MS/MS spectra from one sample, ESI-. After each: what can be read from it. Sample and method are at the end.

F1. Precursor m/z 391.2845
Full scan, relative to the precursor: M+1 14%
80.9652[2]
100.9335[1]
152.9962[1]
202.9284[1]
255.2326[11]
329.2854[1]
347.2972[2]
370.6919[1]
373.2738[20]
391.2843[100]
Ion formula C24H39O4-; adduct and structure open. Estimated probability 0.99. tR 368 s. CE 30.
Fragment ions: 255.2326: C16H31O2- | 373.2738: C24H37O3- | 391.2843: C24H39O4- precursor

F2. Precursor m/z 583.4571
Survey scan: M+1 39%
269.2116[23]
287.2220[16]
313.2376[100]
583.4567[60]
Ion formula C34H63O7-; adduct and structure open. Estimated probability 0.94. tR 369 s. CE 30.
Fragment ions: 269.2116: C16H29O3- | 287.2220: C16H31O4- | 313.2376: C18H33O4- | 583.4567: C34H63O7- precursor

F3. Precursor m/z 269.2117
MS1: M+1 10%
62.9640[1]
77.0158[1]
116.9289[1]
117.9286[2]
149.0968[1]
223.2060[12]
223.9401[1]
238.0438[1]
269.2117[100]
Ion formula C16H29O3-; adduct and structure open. Estimated probability 0.99. tR 370 s. CE 30.
Fragment ions: 223.2060: C15H27O- | 269.2117: C16H29O3- precursor

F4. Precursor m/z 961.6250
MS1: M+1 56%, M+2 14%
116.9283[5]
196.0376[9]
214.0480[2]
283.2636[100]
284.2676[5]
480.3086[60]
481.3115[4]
Ion formula C46H95N2O14P2-; adduct and structure open. Class: Glycerophospholipids. Estimated probability 0.91. tR 371 s. CE 30.
Fragment ions: 196.0376: C5H11NO5P- | 283.2636: C18H35O2- | 480.3086: C23H47NO7P-

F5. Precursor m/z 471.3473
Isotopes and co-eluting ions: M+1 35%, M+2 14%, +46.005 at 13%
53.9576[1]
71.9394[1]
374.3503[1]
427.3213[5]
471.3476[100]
Ion formula C30H47O4-; adduct and structure open. Estimated probability 0.90. tR 373 s. CE 30.
Fragment ions: 427.3213: C28H43O3- | 471.3476: C30H47O4- precursor

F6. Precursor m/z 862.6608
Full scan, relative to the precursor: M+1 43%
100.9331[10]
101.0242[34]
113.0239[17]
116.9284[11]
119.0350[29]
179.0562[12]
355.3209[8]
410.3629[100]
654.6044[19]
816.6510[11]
Lipid HexCer 40:0;O4 (C46H91NO10, [M+HCOO]-); chains and positions are not fixed. Estimated probability 0.98. tR 375 s. CE 30.
Fragment ions: 101.0242: C4H5O3- | 113.0239: C5H5O3- | 119.0350: C4H7O4- | 179.0562: C6H11O6- | 355.3209: C22H43O3- | 410.3629: C25H48NO3- | 654.6044: C40H80NO5-

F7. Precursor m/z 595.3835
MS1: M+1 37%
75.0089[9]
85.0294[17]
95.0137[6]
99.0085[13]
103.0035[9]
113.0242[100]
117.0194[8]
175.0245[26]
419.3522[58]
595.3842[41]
Best ion formula, uncertain: C33H55O9-. Estimated probability 0.83. tR 377 s. CE 30.
Fragment ions: 75.0089: C2H3O3- | 85.0294: C4H5O2- | 95.0137: C5H3O2- | 99.0085: C4H3O3- | 103.0035: C3H3O4- | 113.0242: C5H5O3- | 117.0194: C4H5O4- | 175.0245: C6H7O6- | 419.3522: C27H47O3- | 595.3842: C33H55O9- precursor

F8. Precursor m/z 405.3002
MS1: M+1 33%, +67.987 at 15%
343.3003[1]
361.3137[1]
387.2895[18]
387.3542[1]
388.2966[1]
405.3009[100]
Ion C25H41O4-, likely [M-H]- of C25H42O4; structure open. Estimated probability 0.99. tR 380 s. CE 30.
Fragment ions: 343.3003: C24H39O- | 387.2895: C25H39O3- | 405.3009: C25H41O4- precursor

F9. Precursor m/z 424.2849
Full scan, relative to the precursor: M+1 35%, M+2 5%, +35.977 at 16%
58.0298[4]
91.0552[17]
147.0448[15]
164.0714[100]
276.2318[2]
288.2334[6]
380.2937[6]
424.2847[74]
Ion formula C27H38NO3-; adduct and structure open. Class: Carboxylic acids and derivatives. Estimated probability 1.00. tR 381 s. CE 30.
Fragment ions: 91.0552: C7H7- | 147.0448: C9H7O2- | 164.0714: C9H10NO2- | 288.2334: C19H30NO- | 424.2847: C27H38NO3- precursor

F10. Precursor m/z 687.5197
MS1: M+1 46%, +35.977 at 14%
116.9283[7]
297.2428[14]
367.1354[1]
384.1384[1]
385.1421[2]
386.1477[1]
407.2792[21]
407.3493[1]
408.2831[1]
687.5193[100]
Unknown. tR 382 s. CE 30.

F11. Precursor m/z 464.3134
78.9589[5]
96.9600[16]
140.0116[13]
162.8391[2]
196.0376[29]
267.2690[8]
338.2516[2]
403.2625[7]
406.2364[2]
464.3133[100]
Ion formula C23H47NO6P-; adduct and structure open. Class: Glycerophospholipids. Estimated probability 1.00. tR 384 s. CE 30.
Fragment ions: 78.9589: O3P- | 140.0116: C2H7NO4P- | 196.0376: C5H11NO5P- | 267.2690: C18H35O- | 406.2364: C19H37NO6P- | 464.3133: C23H47NO6P- precursor

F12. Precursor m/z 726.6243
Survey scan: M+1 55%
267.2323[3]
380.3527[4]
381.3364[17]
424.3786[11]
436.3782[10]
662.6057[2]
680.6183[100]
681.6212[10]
Ion formula C43H84NO7-; adduct and structure open. Class: Sphingolipids. Estimated probability 1.00. tR 386 s. CE 30.
Fragment ions: 381.3364: C24H45O3- | 424.3786: C26H50NO3- | 436.3782: C27H50NO3- | 680.6183: C42H82NO5-

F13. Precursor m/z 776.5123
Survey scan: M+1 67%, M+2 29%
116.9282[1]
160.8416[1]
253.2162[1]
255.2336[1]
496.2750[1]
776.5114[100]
No annotation. tR 387 s. CE 30.

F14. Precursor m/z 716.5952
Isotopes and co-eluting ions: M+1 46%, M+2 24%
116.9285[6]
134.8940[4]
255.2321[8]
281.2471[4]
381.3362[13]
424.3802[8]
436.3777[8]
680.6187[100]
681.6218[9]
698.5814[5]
Lipid Cer 42:1;O4 (C42H83NO5, [M+Cl]-); chains and positions are not fixed. Estimated probability 0.95. tR 388 s. CE 30.
Fragment ions: 255.2321: C16H31O2- | 381.3362: C24H45O3- | 680.6187: C42H82NO5-

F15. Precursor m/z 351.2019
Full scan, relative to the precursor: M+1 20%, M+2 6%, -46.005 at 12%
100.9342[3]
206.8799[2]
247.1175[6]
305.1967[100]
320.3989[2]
Ion formula C16H31O8-; adduct and structure open. Estimated probability 0.99. tR 388 s. CE 30.
Fragment ions: 247.1175: C11H19O6- | 305.1967: C15H29O6-

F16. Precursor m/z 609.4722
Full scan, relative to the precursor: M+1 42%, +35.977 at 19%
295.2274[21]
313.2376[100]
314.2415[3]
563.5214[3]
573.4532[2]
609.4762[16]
Ion formula C36H65O7-; adduct and structure open. Class: Carboxylic acids and derivatives. Estimated probability 0.94. tR 388 s. CE 30.
Fragment ions: 295.2274: C18H31O3- | 313.2376: C18H33O4- | 609.4762: C36H65O7- precursor

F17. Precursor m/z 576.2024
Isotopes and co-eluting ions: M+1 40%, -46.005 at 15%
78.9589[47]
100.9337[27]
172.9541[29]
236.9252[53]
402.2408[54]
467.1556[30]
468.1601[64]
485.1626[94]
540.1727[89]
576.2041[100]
No confident match or formula. tR 388 s. CE 30.

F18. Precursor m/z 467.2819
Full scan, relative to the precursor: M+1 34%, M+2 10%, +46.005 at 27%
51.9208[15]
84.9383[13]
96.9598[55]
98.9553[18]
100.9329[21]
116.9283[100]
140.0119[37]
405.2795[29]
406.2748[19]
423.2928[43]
Not annotated. tR 389 s. CE 30.

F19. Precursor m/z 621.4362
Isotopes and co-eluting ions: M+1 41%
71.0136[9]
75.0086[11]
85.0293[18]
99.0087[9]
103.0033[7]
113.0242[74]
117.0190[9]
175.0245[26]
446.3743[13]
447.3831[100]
Ion C36H61O8-, likely [M-H]- of C36H62O8; structure open. Estimated probability 0.97. tR 390 s. CE 30.
Fragment ions: 71.0136: C3H3O2- | 75.0086: C2H3O3- | 85.0293: C4H5O2- | 99.0087: C4H3O3- | 103.0033: C3H3O4- | 113.0242: C5H5O3- | 117.0190: C4H5O4- | 175.0245: C6H7O6- | 446.3743: C29H50O3-• | 447.3831: C29H51O3-

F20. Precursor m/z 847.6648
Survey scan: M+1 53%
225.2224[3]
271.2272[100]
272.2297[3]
No annotation. tR 390 s. CE 30.

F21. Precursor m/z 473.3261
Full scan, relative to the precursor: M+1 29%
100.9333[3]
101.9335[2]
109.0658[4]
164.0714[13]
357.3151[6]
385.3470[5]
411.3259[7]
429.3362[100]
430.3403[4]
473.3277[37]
Best ion formula, uncertain: C29H45O5-. Estimated probability 0.57. tR 391 s. CE 30.
Fragment ions: 357.3151: C25H41O- | 385.3470: C27H45O- | 411.3259: C28H43O2- | 429.3362: C28H45O3- | 473.3277: C29H45O5- precursor

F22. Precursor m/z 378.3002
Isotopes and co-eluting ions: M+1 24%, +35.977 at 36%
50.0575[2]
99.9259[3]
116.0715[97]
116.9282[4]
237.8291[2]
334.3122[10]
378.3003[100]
Ion C23H40NO3-, likely [M-H]- of C23H41NO3; structure open. Estimated probability 0.99. tR 394 s. CE 30.
Fragment ions: 116.0715: C5H10NO2- | 378.3003: C23H40NO3- precursor

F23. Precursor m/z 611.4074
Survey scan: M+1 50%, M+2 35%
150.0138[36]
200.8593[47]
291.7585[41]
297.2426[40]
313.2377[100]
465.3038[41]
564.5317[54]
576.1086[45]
Unknown. tR 395 s. CE 30.

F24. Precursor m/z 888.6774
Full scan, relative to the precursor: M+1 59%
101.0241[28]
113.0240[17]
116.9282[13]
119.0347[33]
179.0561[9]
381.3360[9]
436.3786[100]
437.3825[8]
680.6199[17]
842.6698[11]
Ion formula C49H94NO12-; adduct and structure open. Estimated probability 0.99. tR 395 s. CE 30.
Fragment ions: 101.0241: C4H5O3- | 113.0240: C5H5O3- | 119.0347: C4H7O4- | 179.0561: C6H11O6- | 381.3360: C24H45O3- | 436.3786: C27H50NO3- | 680.6199: C42H82NO5- | 842.6698: C48H92NO10-

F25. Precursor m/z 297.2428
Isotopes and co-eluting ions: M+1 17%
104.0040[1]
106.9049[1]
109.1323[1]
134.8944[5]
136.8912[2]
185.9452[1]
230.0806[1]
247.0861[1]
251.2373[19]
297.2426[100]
Ion formula C18H33O3-; adduct and structure open. Class: Fatty Acyls. Estimated probability 1.00. tR 398 s. CE 30.
Fragment ions: 251.2373: C17H31O- | 297.2426: C18H33O3- precursor

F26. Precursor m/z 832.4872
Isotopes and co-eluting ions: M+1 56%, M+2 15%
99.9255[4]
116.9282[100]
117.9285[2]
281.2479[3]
No annotation. tR 398 s. CE 30.

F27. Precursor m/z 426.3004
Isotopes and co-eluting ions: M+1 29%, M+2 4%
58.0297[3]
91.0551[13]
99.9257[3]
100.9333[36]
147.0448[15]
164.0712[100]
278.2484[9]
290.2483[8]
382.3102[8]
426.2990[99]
Ion formula C27H40NO3-; adduct and structure open. Class: Carboxylic acids and derivatives. Estimated probability 1.00. tR 399 s. CE 30.
Fragment ions: 91.0551: C7H7- | 147.0448: C9H7O2- | 164.0712: C9H10NO2- | 278.2484: C18H32NO- | 290.2483: C19H32NO- | 382.3102: C26H40NO- | 426.2990: C27H40NO3- precursor

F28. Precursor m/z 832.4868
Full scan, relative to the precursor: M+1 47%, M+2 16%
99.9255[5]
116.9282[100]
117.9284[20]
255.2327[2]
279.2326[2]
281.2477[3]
Not annotated. tR 399 s. CE 30.

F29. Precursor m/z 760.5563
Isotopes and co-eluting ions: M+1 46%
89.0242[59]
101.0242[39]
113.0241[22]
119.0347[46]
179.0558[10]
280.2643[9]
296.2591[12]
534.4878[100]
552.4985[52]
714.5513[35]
Ion formula C41H78NO11-; adduct and structure open. Class: Sphingolipids. Estimated probability 0.99. tR 401 s. CE 30.
Fragment ions: 89.0242: C3H5O3- | 101.0242: C4H5O3- | 113.0241: C5H5O3- | 119.0347: C4H7O4- | 179.0558: C6H11O6- | 280.2643: C18H34NO- | 296.2591: C18H34NO2- | 534.4878: C34H64NO3- | 552.4985: C34H66NO4- | 714.5513: C40H76NO9-

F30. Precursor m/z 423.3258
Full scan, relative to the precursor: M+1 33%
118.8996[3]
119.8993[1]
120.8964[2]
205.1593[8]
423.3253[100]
Ion C29H43O2-, likely [M-H]- of C29H44O2; structure open. Class: Benzene and substituted derivatives. Estimated probability 0.97. tR 402 s. CE 30.
Structure candidates for C29H44O2 [M-H]-, most likely first: CC(C)(C)c1cc(Cc2cc(C(C)(C)C)cc(C(C)(C)C)c2O)c(O)c(C(C)(C)C)c1 (25%) | CC(C)(C)CC(C)(C)c1ccc(O)c(Cc2cc(C(C)(C)CC(C)(C)C)ccc2O)c1 (7%) | Antioxidant 702, CC(C)(C)c1cc(Cc2cc(C(C)(C)C)c(O)c(C(C)(C)C)c2)cc(C(C)(C)C)c1O (6%) | CC(C)(C)c1cc(O)c(Cc2c(O)cc(C(C)(C)C)cc2C(C)(C)C)c(C(C)(C)C)c1 (6%) | other (56%)
Fragment ions: 205.1593: C14H21O- | 423.3253: C29H43O2- precursor

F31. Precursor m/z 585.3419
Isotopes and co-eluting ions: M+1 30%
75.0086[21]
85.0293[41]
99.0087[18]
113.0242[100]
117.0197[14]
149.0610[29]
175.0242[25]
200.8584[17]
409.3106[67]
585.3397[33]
Ion formula C34H49O8-; adduct and structure open. Estimated probability 0.98. tR 405 s. CE 30.
Fragment ions: 75.0086: C2H3O3- | 85.0293: C4H5O2- | 99.0087: C4H3O3- | 113.0242: C5H5O3- | 117.0197: C4H5O4- | 149.0610: C9H9O2- | 175.0242: C6H7O6- | 409.3106: C28H41O2- | 585.3397: C34H49O8- precursor

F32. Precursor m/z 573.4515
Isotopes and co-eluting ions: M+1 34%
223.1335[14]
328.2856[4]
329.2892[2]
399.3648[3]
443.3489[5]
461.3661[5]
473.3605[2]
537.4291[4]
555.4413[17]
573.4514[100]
Ion formula C36H61O5-; adduct and structure open. Estimated probability 0.99. tR 407 s. CE 30.
Fragment ions: 223.1335: C13H19O3- | 537.4291: C36H57O3- | 555.4413: C36H59O4- | 573.4514: C36H61O5- precursor

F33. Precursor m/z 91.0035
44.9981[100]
Ion formula C2H3O4-; adduct and structure open. Estimated probability 0.94. tR 407 s. CE 30.
Fragment ions: 44.9981: CHO2-

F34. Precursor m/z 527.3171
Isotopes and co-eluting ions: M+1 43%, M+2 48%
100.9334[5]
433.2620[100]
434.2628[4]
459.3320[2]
No confident match or formula. tR 407 s. CE 30.

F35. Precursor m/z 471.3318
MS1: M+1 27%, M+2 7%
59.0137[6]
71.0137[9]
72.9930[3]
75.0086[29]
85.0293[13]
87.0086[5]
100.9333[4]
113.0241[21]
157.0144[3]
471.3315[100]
Best ion formula, uncertain: C26H47O7-. Estimated probability 0.90. tR 407 s. CE 30.
Fragment ions: 59.0137: C2H3O2- | 71.0137: C3H3O2- | 72.9930: C2HO3- | 75.0086: C2H3O3- | 85.0293: C4H5O2- | 87.0086: C3H3O3- | 113.0241: C5H5O3- | 157.0144: C6H5O5- | 471.3315: C26H47O7- precursor

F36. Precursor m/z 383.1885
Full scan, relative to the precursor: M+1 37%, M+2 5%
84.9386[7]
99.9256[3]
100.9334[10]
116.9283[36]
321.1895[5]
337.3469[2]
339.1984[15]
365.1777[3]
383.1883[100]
No annotation. tR 407 s. CE 30.

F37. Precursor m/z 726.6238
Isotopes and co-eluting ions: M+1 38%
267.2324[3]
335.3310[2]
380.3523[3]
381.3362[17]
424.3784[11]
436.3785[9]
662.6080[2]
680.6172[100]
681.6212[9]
Ion formula C43H84NO7-; adduct and structure open. Class: Sphingolipids. Estimated probability 1.00. tR 409 s. CE 30.
Fragment ions: 381.3362: C24H45O3- | 424.3784: C26H50NO3- | 436.3785: C27H50NO3- | 680.6172: C42H82NO5-

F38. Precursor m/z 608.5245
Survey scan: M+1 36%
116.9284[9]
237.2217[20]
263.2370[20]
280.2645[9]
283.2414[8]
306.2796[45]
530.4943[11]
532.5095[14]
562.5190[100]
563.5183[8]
Ion formula C37H70NO5-; adduct and structure open. Estimated probability 1.00. tR 410 s. CE 30.
Fragment ions: 237.2217: C16H29O- | 263.2370: C18H31O- | 280.2645: C18H34NO- | 306.2796: C20H36NO- | 530.4943: C35H64NO2- | 532.5095: C35H66NO2- | 562.5190: C36H68NO3-

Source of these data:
Species: Mus musculus
MS platform: Thermo Orbitrap Exploris 120
Treatment: sodium fluoride (gavage)
Extract: 80% methanol-water
Dose: 24 mg/kg
Strain: C57BL/6J
Time: 8 weeks
Material: ileal contents
Title: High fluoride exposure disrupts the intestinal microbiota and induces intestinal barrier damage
